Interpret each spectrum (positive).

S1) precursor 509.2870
strong (>30%): 85.028 [C4H5O2+] 126.022 [C2H8NO3S+] 259.190 [C14H27O4+] 384.274 [C21H38NO5+] 509.290 [C23H45N2O8S+ precursor]
medium (5-30%): 60.081 [C3H10N+] 81.070 [C6H9+] 86.096 [C5H12N+] 95.085 [C7H11+] 121.101 [C9H13+] 144.102 [C7H14NO2+] 177.164 [C13H21+] 187.148 [C14H19+] 195.175 [C13H23O+] 330.173 [C16H28NO4S+] 348.183 [C16H30NO5S+] 383.291 [C21H39N2O4+] 385.278
Interpretation: C23H45N2O8S+; most likely C23H44N2O8S as [M+H]+. No structure assigned. Class: Fatty Acyls. Confidence 0.96. RT = 200 s.
Possible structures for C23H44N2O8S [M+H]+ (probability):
- 22% C[N+](C)(C)CC(CC(=O)[O-])OC(=O)CCCCCCCCCCCCC(=O)NCCS(=O)(=O)O (in silico)
- 78% something else

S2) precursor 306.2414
strong (>30%): 91.054 [C7H7+] 306.242 [C19H32NO2+ precursor]
medium (5-30%): 58.066 [C3H8N+] 214.180 [C12H24NO2+ (C7H8 lost)]
weak (<5%): 71.086 81.070 92.057 93.070 95.085 99.080 105.070 107.085 109.101 121.101 131.086 145.101 215.183 217.158
Interpretation: C19H32NO2+; most likely C19H32NO2 as [M]+. No structure assigned. Class: Benzene and substituted derivatives. Confidence 0.95. RT = 201 s.
Possible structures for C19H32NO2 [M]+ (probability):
- 21% C[N+](C)(CCCCCCCCCC(=O)O)Cc1ccccc1 (in silico)
- 79% something else

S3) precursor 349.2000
strong (>30%): 107.085 [C8H11+] 109.101 [C8H13+] 257.190 [C18H25O+ (C2H4O4 lost)] 267.174 [C19H23O+ (CH6O4 lost)] 268.177 285.184 [C19H25O2+ (CH2O2 + H2O lost)] 303.194 [C19H27O3+ (CH2O2 lost)] 331.190 [C20H27O4+ (H2O lost)] 349.200 [C20H29O5+ precursor]
medium (5-30%): 133.101 [C10H13+] 148.076 151.112 [C10H15O+] 161.096 [C11H13O+] 239.179 [C18H23+] 243.174 [C17H23O+] 286.188 313.180 [C20H25O3+ (2 H2O lost)] 332.193
Interpretation: Composition C20H29O5+; not identified further. Class: Prenol lipids. Confidence 1.00. RT = 202 s

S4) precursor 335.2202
strong (>30%): 95.086 [C7H11+] 253.195 [C19H25+ (CH6O4 lost)] 271.205 [C19H27O+ (CH2O2 + H2O lost)] 289.215 [C19H29O2+ (CH2O2 lost)]
medium (5-30%): 81.070 [C6H9+] 93.070 [C7H9+] 107.085 [C8H11+] 109.101 [C8H13+] 121.101 [C9H13+] 133.102 [C10H13+] 135.117 [C10H15+] 145.101 [C11H13+] 147.117 [C11H15+] 149.133 [C11H17+] 159.117 [C12H15+] 290.219 299.199 [C20H27O2+ (2 H2O lost)] 317.216
Interpretation: C20H31O4+; most likely C20H30O4 as [M+H]+. No structure assigned. Confidence 0.95. RT = 202 s.
Possible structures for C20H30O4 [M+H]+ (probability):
- 17% Agathic acid, C=C1CCC2C(C)(C(=O)O)CCCC2(C)C1CCC(C)=CC(=O)O
- 11% C=CC1(C)CC(O)C2(CCC3C(C)(C(=O)O)CCCC3(C)C2=O)C1
- 7% CC1(C(=O)O)CCCC2(C)C3CCC4CC3(CCC12)CC4C(=O)O
- 65% something else

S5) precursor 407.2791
strong (>30%): 81.070 [C6H9+] 95.085 [C7H11+] 105.070 [C8H9+] 107.086 [C8H11+] 133.101 [C10H13+] 145.101 [C11H13+] 147.117 [C11H15+] 157.101 [C12H13+] 159.117 [C12H15+] 167.107 [C10H15O2+] 169.086 [C9H13O3+] 179.107 [C11H15O2+] 201.164 [C15H21+] 353.247 [C24H33O2+ (3 H2O lost)] 354.251 371.258 [C24H35O3+ (2 H2O lost)] 389.277
medium (5-30%): 335.236 [C24H31O+ (H8O4 lost)]
Interpretation: C24H39O5+; most likely C24H38O5 as [M+H]+. No structure assigned. Confidence 0.97. RT = 203 s

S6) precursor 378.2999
strong (>30%): 91.054 [C7H7+] 378.300 [C23H40NO3+ precursor]
medium (5-30%): 58.066 [C3H8N+] 126.022 270.242 [C16H32NO2+] 286.237 [C16H32NO3+ (C7H8 lost)]
weak (<5%): 69.070 [C5H9+] 81.070 [C6H9+] 86.096 [C5H12N+] 92.057 95.085 [C7H11+] 107.085 [C8H11+] 109.101 [C8H13+] 121.101 [C9H13+] 133.101 [C10H13+] 254.211 [C15H28NO2+] 268.227 [C16H30NO2+] 287.239
Interpretation: Composition C23H40NO3+; not identified further. Confidence 1.00. RT = 204 s

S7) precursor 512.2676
strong (>30%): 126.022 [C2H8NO3S+]
medium (5-30%): 93.070 [C7H9+] 95.085 [C7H11+] 105.070 [C8H9+] 107.086 [C8H11+] 109.101 [C8H13+] 145.101 [C11H13+] 147.117 [C11H15+] 159.117 [C12H15+] 208.064 [C7H14NO4S+] 323.236 333.227 351.232 [C24H31O2+] 369.242 [C24H33O3+] 387.253 [C24H35O4+] 388.256 448.252 476.245
Interpretation: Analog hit: taurohyocholic acid | CC(CCC(=O)NCCS(=O)(=O)O)C1CCC2C3C(O)C(O)C4CC(O)CCC4(C)C3CCC12C | [M+H-2H2O]+ | delta +31.9898 | +O2. 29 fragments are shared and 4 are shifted. That gives C26H42NO7S+. Probably two more oxygens; the site is not known. Treat the relationship as a lead only. RT = 204 s

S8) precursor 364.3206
strong (>30%): 91.054 [C7H7+] 364.321 [C23H42NO2+ precursor]
medium (5-30%): 58.066 [C3H8N+] 126.022 256.263 [C16H34NO+] 267.174 272.258 [C16H34NO2+ (C7H8 lost)] 331.190
weak (<5%): 81.070 [C6H9+] 92.057 95.085 [C7H11+] 119.086 [C9H11+] 211.112 221.153 [C14H21O2+] 254.247 [C16H32NO+] 273.261 285.184 313.179
Interpretation: Composition C23H42NO2+; not identified further. Confidence 0.96. RT = 205 s.
Possible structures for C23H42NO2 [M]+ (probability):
- 6% benzoxonium chloride, CCCCCCCCCCCC[N+](CCO)(CCO)Cc1ccccc1
- 6% C[N+](C)(CCCCCCCCCCCCC(O)CO)Cc1ccccc1 (in silico)
- 88% something else

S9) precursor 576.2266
strong (>30%): 126.022 [C2H8NO3S+] 335.236 [C24H31O+] 353.247 [C24H33O2+] 478.262 [C26H40NO5S+ (H2O4S lost)]
medium (5-30%): 70.065 [C4H8N+] 86.096 [C5H12N+] 157.101 [C12H13+] 159.117 [C12H15+] 171.117 [C13H15+] 208.064 [C7H14NO4S+] 209.132 [C16H17+] 211.148 [C16H19+] 317.226 [C24H29+] 336.240 337.251 [C24H33O+] 354.252 460.252 [C22H38NO9+] 479.266
Interpretation: Composition C26H42NO9S2+; not identified further. Class: Steroids and steroid derivatives. Confidence 0.99. RT = 206 s

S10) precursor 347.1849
strong (>30%): 201.091 [C13H13O2+] 267.174 [C19H23O+ (CH4O4 lost)] 285.184 [C19H25O2+ (CH2O3 lost)] 329.174 [C20H25O4+ (H2O lost)] 331.190
medium (5-30%): 107.086 [C8H11+] 159.080 [C11H11O+] 161.060 [C10H9O2+] 202.094 209.132 [C16H17+] 211.112 [C15H15O+] 227.106 [C15H15O2+] 249.164 [C19H21+ (CH6O5 lost)] 268.177 283.169 [C19H23O2+ (CH2O2 + H2O lost)] 313.179 330.177 347.185 [C20H27O5+ precursor]
Interpretation: Composition C20H27O5+; not identified further. Confidence 1.00. RT = 207 s

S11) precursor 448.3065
strong (>30%): 76.039 [C2H6NO2+] 158.081 [C7H12NO3+] 209.133 [C16H17+] 213.164 [C16H21+] 227.143 [C16H19O+] 271.205 [C19H27O+] 319.242 [C24H31+] 337.252 [C24H33O+] 395.295 412.285 [C26H38NO3+ (2 H2O lost)] 413.302
medium (5-30%): 81.070 [C6H9+] 95.085 [C7H11+] 145.101 [C11H13+] 159.117 [C12H15+] 199.148 [C15H19+] 253.195 [C19H25+] 338.255
Interpretation: Composition C26H42NO5+; not identified further. Class: Steroids and steroid derivatives. Confidence 1.00. RT = 209 s

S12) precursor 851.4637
strong (>30%): 70.065 [C4H8N+] 86.096 [C5H12N+] 120.081 [C8H10N+] 141.102 [C7H13N2O+] 169.097 [C8H13N2O2+] 413.276
medium (5-30%): 157.134 [C8H17N2O+] 170.101 177.102 [C10H13N2O+] 185.129 [C9H17N2O2+] 207.113 [C11H15N2O2+] 217.097 [C12H13N2O2+] 235.108 [C12H15N2O3+] 245.186 [C12H25N2O3+] 274.118 [C14H16N3O3+] 282.180 [C14H24N3O3+] 411.204 414.278
Interpretation: Composition C43H63N8O10+; not identified further. Confidence 0.90. RT = 210 s

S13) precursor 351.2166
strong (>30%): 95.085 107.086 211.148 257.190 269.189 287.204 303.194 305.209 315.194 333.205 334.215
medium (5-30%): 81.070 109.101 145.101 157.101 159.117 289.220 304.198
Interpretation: Unknown. RT = 212 s

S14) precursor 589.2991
strong (>30%): 343.165 [C19H23N2O4+]
medium (5-30%): 70.065 [C4H8N+] 72.081 [C4H10N+] 86.096 [C5H12N+] 344.168 589.303 [C33H41N4O6+ precursor]
weak (<5%): 81.071 110.072 120.081 [C8H10N+] 126.022 136.077 137.062 159.093 180.102 [C10H14NO2+] 343.107 464.220 465.224 466.236
Interpretation: C33H41N4O6+; most likely C33H40N4O6 as [M+H]+. No structure assigned. Class: Tetrapyrroles and derivatives. Confidence 0.93. RT = 213 s.
Possible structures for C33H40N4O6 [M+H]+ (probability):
- 42% C=CC1=C(C)C(CC2=NC(=Cc3[nH]c(CC4NC(=O)C(C)=C4CC)c(C)c3CCC(=O)O)C(CCC(=O)O)=C2C)NC1=O
- 58% something else

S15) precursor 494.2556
strong (>30%): 126.022 [C2H8NO3S+] 209.132 [C16H17+]
medium (5-30%): 119.086 [C9H11+] 155.086 [C12H11+] 173.096 [C12H13O+] 183.117 [C14H15+] 197.133 [C15H17+] 199.148 [C15H19+] 208.064 [C7H14NO4S+] 210.136 227.143 [C16H19O+] 315.210 [C24H27+] 333.220 [C24H29O+] 334.224 351.231 [C24H31O2+] 352.235 476.246 [C26H38NO5S+ (H2O lost)] 477.250
Interpretation: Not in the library, but it fragments like a known compound (CC(CCC(=O)NCCS(=O)(=O)O)C1CCC2C3C=CC4CC(=O)CCC4(C)C3CC(O)C12C) offset by -2.0157 = -H2. 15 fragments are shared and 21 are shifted. So [M+H]+ of C26H39NO6S. Treat the relationship as a lead only. RT = 214 s

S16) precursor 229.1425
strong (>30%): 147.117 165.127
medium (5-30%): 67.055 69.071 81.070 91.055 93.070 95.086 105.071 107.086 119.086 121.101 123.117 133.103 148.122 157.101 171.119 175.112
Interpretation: Not annotated. RT = 215 s

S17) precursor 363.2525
strong (>30%): 159.117 [C12H15+] 253.195 [C19H25+] 271.205 [C19H27O+ (C3H8O3 lost)] 327.231 [C22H31O2+ (2 H2O lost)] 345.242 [C22H33O3+ (H2O lost)]
medium (5-30%): 81.070 [C6H9+] 105.070 [C8H9+] 107.086 [C8H11+] 121.101 [C9H13+] 133.101 [C10H13+] 145.101 [C11H13+] 147.117 [C11H15+] 161.132 [C12H17+] 173.132 [C13H17+] 299.236 [C21H31O+ (CH2O2 + H2O lost)] 309.220 [C22H29O+ (3 H2O lost)] 328.235 346.245
Interpretation: C22H35O4+; most likely C22H34O4 as [M+H]+. No structure assigned. Class: Steroids and steroid derivatives. Confidence 0.83. RT = 216 s.
Possible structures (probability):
- 12% Dinorhyocholic acid, CC(C(=O)O)C1CCC2C3C(O)C(O)C4CC(O)CCC4(C)C3CCC12C as [M+H-H2O]+
- 9% CC1C(=O)OC2CC3C4CCC5CC(O)C(O)CC5(C)C4CCC3(C)C21 as [M+H]+
- 8% CC(C(=O)O)C1CCC2C3CCC4CC(O)CCC4(C)C3C(=O)CC12C as [M+H]+
- 7% Dinoravicholic acid, CC(C(=O)O)C1C(O)CC2C3C(O)CC4CC(O)CCC4(C)C3CCC21C as [M+H-H2O]+
- 64% something else

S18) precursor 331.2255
strong (>30%): 81.070 83.086 95.085 [C7H11+] 107.086 [C8H11+] 109.101 [C8H13+] 135.117 [C10H15+] 147.117 [C11H15+] 149.132 [C11H17+] 151.075 [C9H11O2+] 159.117 [C12H15+] 161.132 [C12H17+] 175.148 [C13H19+] 231.138 [C15H19O2+] 267.210 313.215 [C21H29O2+ (H2O lost)] 331.226 [C21H31O3+ precursor]
medium (5-30%): 119.086 [C9H11+] 133.101 [C10H13+]
Interpretation: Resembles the [M+H-H2O]+ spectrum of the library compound (CC(CC(=O)O)C1CCC2C3CC(O)C4CC(O)CCC4(C)C3CCC12C, m/z 361.2737); the precursor differs by -C2H6. (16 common, 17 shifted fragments) Ion formula C21H31O3+. The link is tentative. RT = 217 s

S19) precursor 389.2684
strong (>30%): 95.085 [C7H11+] 335.236 [C24H31O+ (3 H2O lost)] 353.247 [C24H33O2+ (2 H2O lost)] 354.250 371.258 [C24H35O3+ (H2O lost)]
medium (5-30%): 81.070 [C6H9+] 101.060 [C5H9O2+] 107.085 [C8H11+] 121.101 [C9H13+] 145.101 [C11H13+] 149.023 [C8H5O3+] 157.101 [C12H13+] 159.117 [C12H15+] 211.148 [C16H19+] 252.187 [C19H24+•] 253.194 [C19H25+] 270.197 [C19H26O+•] 372.261
Interpretation: Composition C24H37O4+; not identified further. Class: Steroids and steroid derivatives. Confidence 1.00. RT = 217 s

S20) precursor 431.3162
strong (>30%): 81.070 [C6H9+] 95.085 [C7H11+] 107.086 [C8H11+] 109.101 [C8H13+] 121.101 [C9H13+] 133.101 [C10H13+] 145.101 [C11H13+] 147.117 [C11H15+] 159.117 [C12H15+] 211.148 [C16H19+] 253.195 255.210 271.205 [C19H27O+] 395.295 [C27H39O2+ (2 H2O lost)] 413.305 [C27H41O3+ (H2O lost)] 414.309
medium (5-30%): 119.086 [C9H11+] 157.101 [C12H13+]
Interpretation: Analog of 9-acetyl-17-hydroxy-10,14-dimethyl-20-oxahexacyclo[11.9.0.0<2,10>.0<4,9>.0<14, 19>.0<19,21>]docosane (CC(=O)C12CCCCC1CC1C3CC4OC45CC(O)CCC5(C)C3CCC12C); mass difference +44.0262, +C2H4O. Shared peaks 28, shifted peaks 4. So [M+H]+ of C27H42O4. The link is tentative. RT = 218 s

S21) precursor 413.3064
strong (>30%): 81.070 [C6H9+] 95.085 [C7H11+] 141.091 145.101 [C11H13+] 159.117 [C12H15+] 211.148 [C16H19+] 253.195 395.294 [C27H39O2+ (H2O lost)] 413.307 [C27H41O3+ precursor]
medium (5-30%): 93.070 [C7H9+] 107.086 [C8H11+] 109.101 [C8H13+] 121.101 [C9H13+] 133.101 [C10H13+] 147.117 [C11H15+] 255.210 271.205 [C19H27O+] 396.298
Interpretation: Level 3: related to the [M+H-H2O]+ ion of 9-acetyl-17-hydroxy-10,14-dimethyl-20-oxahexacyclo[11.9.0.0<2,10>.0<4,9>.0<14, 19>.0<19,21>]docosane, CC(=O)C12CCCCC1CC1C3CC4OC45CC(O)CCC5(C)C3CCC12C, with +C2H4O (+44.0262 Da). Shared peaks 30, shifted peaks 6. Ion formula C27H41O3+. The scaffold is a hypothesis. Possibly an in-source product of S20. RT = 218 s

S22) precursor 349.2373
strong (>30%): 81.070 [C6H9+] 95.086 [C7H11+] 107.086 [C8H11+] 109.101 [C8H13+] 119.086 [C9H11+] 135.117 [C10H15+] 147.117 [C11H15+] 149.132 [C11H17+] 159.117 [C12H15+] 161.132 [C12H17+] 175.148 [C13H19+] 267.214 285.123 285.189 303.195 [C19H27O3+ (C2H6O lost)] 313.215 [C21H29O2+ (2 H2O lost)] 331.226 [C21H31O3+ (H2O lost)]
medium (5-30%): 133.101 [C10H13+]
Interpretation: Composition C21H33O4+; not identified further. Confidence 1.00. RT = 218 s

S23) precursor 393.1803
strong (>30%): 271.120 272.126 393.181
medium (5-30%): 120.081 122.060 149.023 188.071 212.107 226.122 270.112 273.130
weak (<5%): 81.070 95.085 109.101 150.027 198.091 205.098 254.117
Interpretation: Unknown. RT = 218 s

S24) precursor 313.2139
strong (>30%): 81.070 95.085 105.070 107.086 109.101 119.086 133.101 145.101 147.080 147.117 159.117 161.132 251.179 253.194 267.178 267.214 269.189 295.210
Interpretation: No confident match or formula. RT = 219 s

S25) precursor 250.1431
strong (>30%): 204.138 [C13H18NO+ (CH2O2 lost)] 232.133 [C14H18NO2+ (H2O lost)]
medium (5-30%): 176.107 [C11H14NO+ (C3H6O2 lost)] 182.050 205.142 233.135
weak (<5%): 69.070 [C5H9+] 81.070 93.070 95.086 107.086 109.101 121.101 162.091 183.053 189.115 194.050 209.132
Interpretation: Composition C14H20NO3+; not identified further. Confidence 1.00. RT = 219 s

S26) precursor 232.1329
strong (>30%): 204.138 [C13H18NO+ (CO lost)]
medium (5-30%): 176.107 [C11H14NO+ (C3H4O lost)] 189.115 205.142 232.133 [C14H18NO2+ precursor]
weak (<5%): 134.060 162.091 175.099 219.071
Interpretation: Composition C14H18NO2+; not identified further. Confidence 1.00. RT = 220 s

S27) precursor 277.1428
strong (>30%): 165.091 [C10H13O2+] 231.138 [C15H19O2+ (CH2O2 lost)] 241.122 [C16H17O2+ (2 H2O lost)] 259.132 [C16H19O3+ (H2O lost)]
medium (5-30%): 81.070 [C6H9+] 93.070 [C7H9+] 95.085 [C7H11+] 121.101 [C9H13+] 123.080 [C8H11O+] 189.091 [C12H13O2+ (C4H8O2 lost)] 189.127 [C13H17O+ (C3H4O3 lost)] 203.107 [C13H15O2+ (C3H6O2 lost)] 213.128 [C15H17O+ (CH2O2 + H2O lost)] 215.107 [C14H15O2+ (C2H6O2 lost)] 217.121 [C14H17O2+ (C2H4O2 lost)] 231.178 232.141 260.136
Interpretation: Composition C16H21O4+; not identified further. Confidence 0.99. RT = 221 s.
Possible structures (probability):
- 17% CC1=C(C)C(=O)C(CCC2(C)CCC(=O)O2)=C(C)C1=O as [M+H]+
- 11% Tocopheronic acid, CC1=C(C)C(=O)C(CCC(C)(O)CCC(=O)O)=C(C)C1=O as [M+H-H2O]+
- 9% CC(=CCC1=C(C)C(=O)C(C)=C(C)C1=O)CCC(=O)O as [M+H]+
- 63% something else

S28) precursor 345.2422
strong (>30%): 81.070 [C6H9+] 93.070 [C7H9+] 95.085 [C7H11+] 105.070 [C8H9+] 107.085 [C8H11+] 109.101 [C8H13+] 119.086 [C9H11+] 121.101 [C9H13+] 133.101 [C10H13+] 135.117 [C10H15+] 137.060 [C8H9O2+] 147.117 [C11H15+] 159.117 [C12H15+] 219.138 [C14H19O2+] 220.142 253.195 [C19H25+ (C3H8O3 lost)] 283.168 [C19H23O2+ (C3H10O lost)] 327.231 [C22H31O2+ (H2O lost)]
Interpretation: Composition C22H33O3+; not identified further. Confidence 0.99. RT = 221 s

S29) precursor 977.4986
strong (>30%): 355.263 [C24H35O2+] 373.273 [C24H37O3+]
medium (5-30%): 213.164 [C16H21+] 337.252 [C24H33O+] 356.266 374.277
weak (<5%): 105.070 107.086 145.101 159.117 199.148 227.179 241.195 245.153 247.169 319.241 357.272
Interpretation: Composition C48H81O16S2+; not identified further. Class: Steroids and steroid derivatives. Confidence 1.00. RT = 225 s.
Possible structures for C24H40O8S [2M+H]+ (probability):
- 13% Cholic acid 3-sulfate, CC(CCC(=O)O)C1CCC2C3C(O)CC4CC(OS(=O)(=O)O)CCC4(C)C3CC(O)C12C
- 87% something else

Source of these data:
Source: Mus musculus
Acquired on: Q-Exactive
Preparation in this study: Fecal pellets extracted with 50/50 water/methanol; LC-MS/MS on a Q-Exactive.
Extract: 50/50 water/methanol
Latitude and longitude as deposited: 32.84 N, 117.26 W
Medium: high-fat diet
Cage: 11
Treatment: room air control
Genotype: LDLR knockout
Material: feces
Dose: 4 weeks
Setting: On counter
Time: collection 4
Project: Mouse Fecal Metabolites
MassIVE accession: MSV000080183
